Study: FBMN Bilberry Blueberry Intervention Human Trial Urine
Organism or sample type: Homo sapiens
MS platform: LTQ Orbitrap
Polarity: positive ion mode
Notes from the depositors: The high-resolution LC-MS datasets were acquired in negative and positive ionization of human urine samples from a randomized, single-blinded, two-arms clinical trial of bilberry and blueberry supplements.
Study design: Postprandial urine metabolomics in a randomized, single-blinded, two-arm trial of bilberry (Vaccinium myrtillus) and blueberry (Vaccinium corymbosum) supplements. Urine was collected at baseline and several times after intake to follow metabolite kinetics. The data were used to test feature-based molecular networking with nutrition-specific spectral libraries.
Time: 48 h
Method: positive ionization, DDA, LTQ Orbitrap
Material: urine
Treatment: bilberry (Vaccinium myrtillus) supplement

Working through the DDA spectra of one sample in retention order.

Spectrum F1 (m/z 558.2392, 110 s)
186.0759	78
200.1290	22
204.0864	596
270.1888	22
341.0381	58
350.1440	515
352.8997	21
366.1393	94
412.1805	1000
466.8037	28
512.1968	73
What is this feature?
C22H40NO15+; most likely C22H39NO15 as [M+H]+. No structure assigned. Class: Organooxygen compounds.
Chance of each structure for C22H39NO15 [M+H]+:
- CCOC1OC(CO)C(OC2OC(CO)C(O)C(O)C2O)C(OC2OC(C)C(O)C(O)C2O)C1NC(C)=O: 0.15
- CCOC1OC(CO)C(OC2OC(C)C(O)C(O)C2O)C(OC2OC(CO)C(O)C(O)C2O)C1NC(C)=O: 0.05
- not listed: 0.80
Peak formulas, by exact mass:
- 186.0759 = C8H12NO4+
- 204.0864 = C8H14NO5+
- 350.1440 = C14H24NO9+
- 366.1393 = C14H24NO10+ (C8H16O5 lost)
- 412.1805 = C16H30NO11+ (C6H10O4 lost)
- 512.1968 = C20H34NO14+ (C2H6O lost)

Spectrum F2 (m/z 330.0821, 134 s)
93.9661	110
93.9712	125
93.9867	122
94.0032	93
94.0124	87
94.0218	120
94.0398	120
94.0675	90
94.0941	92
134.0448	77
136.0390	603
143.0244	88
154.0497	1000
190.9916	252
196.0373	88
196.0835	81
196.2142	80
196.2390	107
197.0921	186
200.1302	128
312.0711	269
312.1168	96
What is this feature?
C13H16NO9+; most likely C13H15NO9 as [M+H]+. No structure assigned. Class: Organooxygen compounds.
Peak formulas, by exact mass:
- 94.0124 = CH4NO4+
- 134.0448 = C4H8NO4+ (C9H8O5 lost)
- 136.0390 = C7H6NO2+ (C6H10O7 lost)
- 154.0497 = C7H8NO3+ (C6H8O6 lost)
- 312.0711 = C13H14NO8+ (H2O lost)

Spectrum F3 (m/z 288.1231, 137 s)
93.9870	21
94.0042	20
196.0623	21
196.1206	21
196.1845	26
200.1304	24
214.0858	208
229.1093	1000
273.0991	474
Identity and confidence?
Composition C16H18NO4+; not identified further.
Peak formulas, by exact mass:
- 214.0858 = C13H12NO2+ (C3H6O2 lost)
- 229.1093 = C14H15NO2+•
- 273.0991 = C15H15NO4+•
